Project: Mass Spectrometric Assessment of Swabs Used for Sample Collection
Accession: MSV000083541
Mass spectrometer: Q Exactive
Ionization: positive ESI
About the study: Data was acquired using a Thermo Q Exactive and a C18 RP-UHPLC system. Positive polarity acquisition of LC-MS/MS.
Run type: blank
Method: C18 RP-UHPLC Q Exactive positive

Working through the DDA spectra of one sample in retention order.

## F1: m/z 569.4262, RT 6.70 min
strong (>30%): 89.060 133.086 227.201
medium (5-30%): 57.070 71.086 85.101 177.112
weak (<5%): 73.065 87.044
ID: Ion formula C29H61O10+; adduct and structure open. Likely class: Organooxygen compounds.
Peak assignments: 57.070: C4H9+; 71.086: C5H11+; 73.065: C4H9O+; 85.101: C6H13+; 87.044: C4H7O2+; 89.060: C4H9O2+; 227.201: C14H27O2+

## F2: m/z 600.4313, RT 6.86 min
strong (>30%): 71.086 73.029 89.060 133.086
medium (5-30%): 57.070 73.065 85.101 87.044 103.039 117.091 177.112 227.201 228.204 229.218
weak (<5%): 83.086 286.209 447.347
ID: Ion C29H62NO11+, likely [M+NH4]+ of C29H58O11; structure open.
Possible structures for C29H58O11 [M+NH4]+ (probability): CCCCCCCCCCOCCOCCOCCOCCOCCOCCOCCOCCOCCC(=O)O, p=30%; CCCCCCCCCCOCCOCCOCCOCCOCCOCCOCCOCCOCC(=O)OC, p=7%; something else, p=63%
Peak assignments: 57.070: C4H9+; 71.086: C5H11+; 73.029: C3H5O2+; 73.065: C4H9O+; 83.086: C6H11+; 85.101: C6H13+; 87.044: C4H7O2+; 89.060: C4H9O2+; 103.039: C4H7O3+; 117.091: C6H13O2+; 227.201: C14H27O2+

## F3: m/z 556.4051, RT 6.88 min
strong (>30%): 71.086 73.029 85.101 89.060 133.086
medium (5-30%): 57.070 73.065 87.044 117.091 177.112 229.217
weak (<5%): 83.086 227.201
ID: Ion C27H58NO10+, likely [M+NH4]+ of C27H54O10; structure open.
Peak assignments: 57.070: C4H9+; 71.086: C5H11+; 73.029: C3H5O2+; 73.065: C4H9O+; 83.086: C6H11+; 85.101: C6H13+; 87.044: C4H7O2+; 89.060: C4H9O2+; 117.091: C6H13O2+; 227.201: C14H27O2+; 229.217: C14H29O2+

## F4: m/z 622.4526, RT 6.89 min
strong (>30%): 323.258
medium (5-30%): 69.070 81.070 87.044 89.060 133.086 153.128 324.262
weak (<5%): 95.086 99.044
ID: Ion C32H64NO10+, likely [M+NH4]+ of C32H60O10; structure open. Likely class: Fatty Acyls.
Peak assignments: 69.070: C5H9+; 81.070: C6H9+; 87.044: C4H7O2+; 89.060: C4H9O2+; 95.086: C7H11+; 99.044: C5H7O2+; 153.128: C10H17O+; 323.258: C20H35O3+

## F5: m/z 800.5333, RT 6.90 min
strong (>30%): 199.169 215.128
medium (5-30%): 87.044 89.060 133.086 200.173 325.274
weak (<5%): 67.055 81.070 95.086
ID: Ion C39H78NO15+, likely [M+NH4]+ of C39H74O15; structure open. Likely class: Fatty Acyls.
Possible structures for C39H74O15 [M+NH4]+ (probability): CCCCCCCCCC(=O)OCCOCCOCCOCCOCCOCCOCCOCCOCCOCCOC(=O)CCCCCCCC(=O)O (in silico), p=10%; something else, p=90%
Peak assignments: 67.055: C5H7+; 81.070: C6H9+; 87.044: C4H7O2+; 89.060: C4H9O2+; 95.086: C7H11+; 199.169: C12H23O2+; 215.128: C11H19O4+; 325.274: C20H37O3+

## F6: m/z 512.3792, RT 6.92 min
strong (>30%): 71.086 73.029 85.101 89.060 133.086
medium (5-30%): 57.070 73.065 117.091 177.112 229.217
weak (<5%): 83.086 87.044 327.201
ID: Ion C25H54NO9+, likely [M+NH4]+ of C25H50O9; structure open. Likely class: Carboxylic acids and derivatives.
Possible structures for C25H50O9 [M+NH4]+ (probability): CCCCCCCCCCOCCOCCOCCOCCOCCOCCOCCOC=O (in silico), p=16%; something else, p=84%
Peak assignments: 57.070: C4H9+; 71.086: C5H11+; 73.029: C3H5O2+; 73.065: C4H9O+; 83.086: C6H11+; 85.101: C6H13+; 87.044: C4H7O2+; 89.060: C4H9O2+; 117.091: C6H13O2+; 229.217: C14H29O2+; 327.201: C14H31O8+

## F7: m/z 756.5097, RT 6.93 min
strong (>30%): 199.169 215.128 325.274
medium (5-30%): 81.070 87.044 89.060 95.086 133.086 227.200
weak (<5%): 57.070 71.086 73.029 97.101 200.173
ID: Ion C37H74NO14+, likely [M+NH4]+ of C37H70O14; structure open.
Peak assignments: 57.070: C4H9+; 71.086: C5H11+; 73.029: C3H5O2+; 81.070: C6H9+; 87.044: C4H7O2+; 89.060: C4H9O2+; 95.086: C7H11+; 97.101: C7H13+; 199.169: C12H23O2+; 215.128: C11H19O4+; 227.200: C14H27O2+; 325.274: C20H37O3+

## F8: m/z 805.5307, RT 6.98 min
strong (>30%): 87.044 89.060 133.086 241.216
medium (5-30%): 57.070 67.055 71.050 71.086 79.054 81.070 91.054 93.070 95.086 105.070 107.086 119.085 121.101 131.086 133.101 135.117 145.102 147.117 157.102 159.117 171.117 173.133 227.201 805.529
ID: Level 4: C42H76O14 | [M+H]+.
Peak assignments: 57.070: C4H9+; 67.055: C5H7+; 71.050: C4H7O+; 71.086: C5H11+; 79.054: C6H7+; 81.070: C6H9+; 87.044: C4H7O2+; 89.060: C4H9O2+; 91.054: C7H7+; 93.070: C7H9+; 95.086: C7H11+; 105.070: C8H9+; 107.086: C8H11+; 119.085: C9H11+; 121.101: C9H13+; 131.086: C10H11+; 135.117: C10H15+; 145.102: C11H13+; 147.117: C11H15+; 157.102: C12H13+; 159.117: C12H15+; 171.117: C13H15+; 173.133: C13H17+; 227.201: C14H27O2+; 241.216: C15H29O2+; 805.529: C42H77O14+ precursor

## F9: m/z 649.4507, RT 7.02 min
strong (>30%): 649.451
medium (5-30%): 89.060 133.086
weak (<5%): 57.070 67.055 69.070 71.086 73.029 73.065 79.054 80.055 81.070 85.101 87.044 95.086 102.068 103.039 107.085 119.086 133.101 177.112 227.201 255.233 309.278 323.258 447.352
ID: Ion C32H66NaO11+, likely [M+Na]+ of C32H66O11; structure open. Likely class: Organooxygen compounds. Another ion of the same compound would help confirm this.
Peak assignments: 57.070: C4H9+; 67.055: C5H7+; 69.070: C5H9+; 71.086: C5H11+; 73.029: C3H5O2+; 73.065: C4H9O+; 79.054: C6H7+; 81.070: C6H9+; 85.101: C6H13+; 87.044: C4H7O2+; 89.060: C4H9O2+; 95.086: C7H11+; 103.039: C4H7O3+; 107.085: C8H11+; 119.086: C9H11+; 227.201: C14H27O2+; 255.233: C16H31O2+; 309.278: C20H37O2+; 323.258: C20H35O3+; 649.451: C32H66NaO11+ precursor

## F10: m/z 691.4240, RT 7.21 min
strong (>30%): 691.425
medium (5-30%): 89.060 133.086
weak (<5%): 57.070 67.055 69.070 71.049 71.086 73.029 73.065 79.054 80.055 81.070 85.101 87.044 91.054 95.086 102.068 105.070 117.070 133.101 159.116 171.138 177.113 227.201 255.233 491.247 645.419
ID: Ion C33H64NaO13+, likely [M+Na]+ of C33H64O13; structure open. Likely class: Carboxylic acids and derivatives. Another ion of the same compound would help confirm this.
Peak assignments: 57.070: C4H9+; 67.055: C5H7+; 69.070: C5H9+; 71.049: C4H7O+; 71.086: C5H11+; 73.029: C3H5O2+; 73.065: C4H9O+; 79.054: C6H7+; 81.070: C6H9+; 85.101: C6H13+; 87.044: C4H7O2+; 89.060: C4H9O2+; 91.054: C7H7+; 95.086: C7H11+; 105.070: C8H9+; 117.070: C9H9+; 159.116: C12H15+; 171.138: C10H19O2+; 227.201: C14H27O2+; 255.233: C16H31O2+; 491.247: C21H40NaO11+; 645.419: C32H62NaO11+ loss of CH2O2; 691.425: C33H64NaO13+ precursor

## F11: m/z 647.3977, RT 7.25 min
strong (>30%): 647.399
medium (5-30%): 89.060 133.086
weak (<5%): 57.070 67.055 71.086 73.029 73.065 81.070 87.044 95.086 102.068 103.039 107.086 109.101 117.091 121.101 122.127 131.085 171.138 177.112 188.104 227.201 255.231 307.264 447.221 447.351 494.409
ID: Ion C31H60NaO12+, likely [M+Na]+ of C31H60O12; structure open. Likely class: Carboxylic acids and derivatives. Another ion of the same compound would help confirm this.
Peak assignments: 57.070: C4H9+; 67.055: C5H7+; 71.086: C5H11+; 73.029: C3H5O2+; 73.065: C4H9O+; 81.070: C6H9+; 87.044: C4H7O2+; 89.060: C4H9O2+; 95.086: C7H11+; 103.039: C4H7O3+; 107.086: C8H11+; 109.101: C8H13+; 117.091: C6H13O2+; 121.101: C9H13+; 131.085: C10H11+; 171.138: C10H19O2+; 227.201: C14H27O2+; 255.231: C16H31O2+; 307.264: C20H35O2+; 447.221: C19H36NaO10+; 647.399: C31H60NaO12+ precursor

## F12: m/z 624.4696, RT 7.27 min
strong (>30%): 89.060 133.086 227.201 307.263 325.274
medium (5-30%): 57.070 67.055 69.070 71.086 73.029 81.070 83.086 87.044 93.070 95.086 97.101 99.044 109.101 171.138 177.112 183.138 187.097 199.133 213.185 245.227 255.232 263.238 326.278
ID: Ion C32H66NO10+, likely [M+NH4]+ of C32H62O10; structure open.
Possible structures for C32H62O10 [M+NH4]+ (probability): CCCCCCC(O)CC=CCCCCCCCC(=O)OCCOCCOCCOCCOCCOCCOCCO (in silico), p=10%; something else, p=90%
Peak assignments: 57.070: C4H9+; 67.055: C5H7+; 69.070: C5H9+; 71.086: C5H11+; 73.029: C3H5O2+; 81.070: C6H9+; 83.086: C6H11+; 87.044: C4H7O2+; 89.060: C4H9O2+; 93.070: C7H9+; 95.086: C7H11+; 97.101: C7H13+; 99.044: C5H7O2+; 109.101: C8H13+; 171.138: C10H19O2+; 183.138: C11H19O2+; 187.097: C9H15O4+; 199.133: C11H19O3+; 213.185: C13H25O2+; 227.201: C14H27O2+; 245.227: C18H29+; 255.232: C16H31O2+; 263.238: C18H31O+; 307.263: C20H35O2+; 325.274: C20H37O3+

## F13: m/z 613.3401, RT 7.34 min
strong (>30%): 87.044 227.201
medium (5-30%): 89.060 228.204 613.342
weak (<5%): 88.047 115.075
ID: Best structure, with high confidence: HO-PEG13-OH, OCCOCCOCCOCCOCCOCCOCCOCCOCCOCCOCCOCCOCCO (C26H54O14, [M+Na]+). Likely class: Organooxygen compounds. Another ion of the same compound would help confirm this.
Peak assignments: 87.044: C4H7O2+; 89.060: C4H9O2+; 115.075: C6H11O2+; 227.201: C14H27O2+; 613.342: C26H54NaO14+ precursor

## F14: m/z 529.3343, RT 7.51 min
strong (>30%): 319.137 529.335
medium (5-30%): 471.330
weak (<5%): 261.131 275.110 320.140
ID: Ion C26H50NaO9+, likely [M+Na]+ of C26H50O9; structure open.
Possible structures for C26H50O9 [M+Na]+ (probability): CCCCCCCCCCCCCC(=O)OCCOCCOCCOCCOCCOCC(=O)O (in silico), p=21%; something else, p=79%
Peak assignments: 261.131: C10H22NaO6+; 275.110: C10H20NaO7+; 319.137: C12H24NaO8+; 471.330: C24H48NaO7+ loss of C2H2O2; 529.335: C26H50NaO9+ precursor

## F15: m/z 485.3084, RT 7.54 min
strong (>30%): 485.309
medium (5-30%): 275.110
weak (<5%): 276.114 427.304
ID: Ion C24H46NaO8+, likely [M+Na]+ of C24H46O8; structure open. Likely class: Carboxylic acids and derivatives.
Possible structures for C24H46O8 [M+Na]+ (probability): CCCCCCCCCCCCCC(=O)OCCOCCOCCOCCOCC(=O)O (in silico), p=21%; something else, p=79%
Peak assignments: 275.110: C10H20NaO7+; 427.304: C22H44NaO6+ loss of C2H2O2; 485.309: C24H46NaO8+ precursor

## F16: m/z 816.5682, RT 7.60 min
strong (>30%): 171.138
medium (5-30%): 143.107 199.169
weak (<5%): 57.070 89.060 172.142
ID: Ion C40H82NO15+, likely [M+NH4]+ of C40H78O15; structure open.
Possible structures for C40H78O15 [M+NH4]+ (probability): CCCCCCCC(=O)OCCOCCOCCOCCOCCOCCOCCOCCOCCOCCOCCOCCOC(=O)CCCCCCC, p=43%; CCCCCCCCCC(=O)OCCOCCOCCOCCOCCOCCOCCOCCOCCOCCOCCOCCOC(=O)CCCCC, p=12%; CCCCC(CC)C(=O)OCCOCCOCCOCCOCCOCCOCCOCCOCCOCCOCCOCCOC(=O)C(CC)CCCC, p=11%; CCCCCCCC(=O)OCCOCCOCCOCCOCCOCCOCCOCCOCCOCCOCCOCCOC(=O)C(CC)CCCC, p=9%; something else, p=25%
Peak assignments: 57.070: C4H9+; 89.060: C4H9O2+; 143.107: C8H15O2+; 171.138: C10H19O2+; 199.169: C12H23O2+

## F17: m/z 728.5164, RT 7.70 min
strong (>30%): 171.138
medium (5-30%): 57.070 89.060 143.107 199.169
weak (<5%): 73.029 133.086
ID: Ion C36H74NO13+, likely [M+NH4]+ of C36H70O13; structure open.
Possible structures for C36H70O13 [M+NH4]+ (probability): CCCCCCCC(=O)OCCOCCOCCOCCOCCOCCOCCOCCOCCOCCOC(=O)CCCCCCC, p=45%; CCCCCCCC(=O)OCCOCCOCCOCCOCCOCCOCCOCCOCCOCCOC(=O)C(CC)CCCC, p=15%; CCCCC(CC)C(=O)OCCOCCOCCOCCOCCOCCOCCOCCOCCOCCOC(=O)C(CC)CCCC, p=4%; something else, p=36%
Peak assignments: 57.070: C4H9+; 73.029: C3H5O2+; 89.060: C4H9O2+; 143.107: C8H15O2+; 171.138: C10H19O2+; 199.169: C12H23O2+

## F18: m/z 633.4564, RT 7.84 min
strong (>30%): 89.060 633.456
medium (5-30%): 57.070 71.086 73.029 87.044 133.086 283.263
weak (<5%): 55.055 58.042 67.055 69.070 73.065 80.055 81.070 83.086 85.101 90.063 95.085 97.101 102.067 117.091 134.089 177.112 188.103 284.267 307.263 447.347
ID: Ion C32H66NaO10+, likely [M+Na]+ of C32H66O10; structure open. Likely class: Organooxygen compounds. Another ion of the same compound would help confirm this.
Peak assignments: 55.055: C4H7+; 57.070: C4H9+; 67.055: C5H7+; 69.070: C5H9+; 71.086: C5H11+; 73.029: C3H5O2+; 73.065: C4H9O+; 81.070: C6H9+; 83.086: C6H11+; 85.101: C6H13+; 87.044: C4H7O2+; 89.060: C4H9O2+; 95.085: C7H11+; 97.101: C7H13+; 117.091: C6H13O2+; 283.263: C18H35O2+; 307.263: C20H35O2+; 633.456: C32H66NaO10+ precursor

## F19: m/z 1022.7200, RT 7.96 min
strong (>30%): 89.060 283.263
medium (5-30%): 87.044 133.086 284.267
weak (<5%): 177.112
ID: Ion C50H104NO19+, likely [M+NH4]+ of C50H100O19; structure open.
Possible structures for C50H100O19 [M+NH4]+ (probability): CCCCCCCCCCCCCCCC(=O)OCCOCCOCCOCCOCCOCCOCCOCCOCCOCCOCCOCCOCCOCCOCCOCCOCCO (in silico), p=18%; something else, p=82%
Peak assignments: 87.044: C4H7O2+; 89.060: C4H9O2+; 283.263: C18H35O2+

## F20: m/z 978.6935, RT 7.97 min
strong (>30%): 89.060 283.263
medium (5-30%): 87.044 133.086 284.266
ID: Ion C48H100NO18+, likely [M+NH4]+ of C48H96O18; structure open.
Possible structures for C48H96O18 [M+NH4]+ (probability): CCCCCCCCCCCCCCCC(=O)OCCOCCOCCOCCOCCOCCOCCOCCOCCOCCOCCOCCOCCOCCOCCOCCO (in silico), p=22%; something else, p=78%
Peak assignments: 87.044: C4H7O2+; 89.060: C4H9O2+; 283.263: C18H35O2+

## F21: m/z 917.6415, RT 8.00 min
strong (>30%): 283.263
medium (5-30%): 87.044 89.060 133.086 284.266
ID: Ion formula C46H93O17+; adduct and structure open. Another ion of the same compound would help confirm this.
Peak assignments: 87.044: C4H7O2+; 89.060: C4H9O2+; 283.263: C18H35O2+

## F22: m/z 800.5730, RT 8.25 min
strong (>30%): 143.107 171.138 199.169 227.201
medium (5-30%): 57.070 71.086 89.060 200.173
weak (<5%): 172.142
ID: Ion C40H82NO14+, likely [M+NH4]+ of C40H78O14; structure open.
Possible structures for C40H78O14 [M+NH4]+ (probability): CCCCCCCCCC(=O)OCCOCCOCCOCCOCCOCCOCCOCCOCCOCCOCCOC(=O)CCCCCCC, p=47%; CCCCCCCCCCCC(=O)OCCOCCOCCOCCOCCOCCOCCOCCOCCOCCOCCOC(=O)CCCCC, p=18%; CCCCCCCCCC(=O)OCCOCCOCCOCCOCCOCCOCCOCCOCCOCCOCCOC(=O)C(CC)CCCC, p=8%; something else, p=27%
Peak assignments: 57.070: C4H9+; 71.086: C5H11+; 89.060: C4H9O2+; 143.107: C8H15O2+; 171.138: C10H19O2+; 199.169: C12H23O2+; 227.201: C14H27O2+
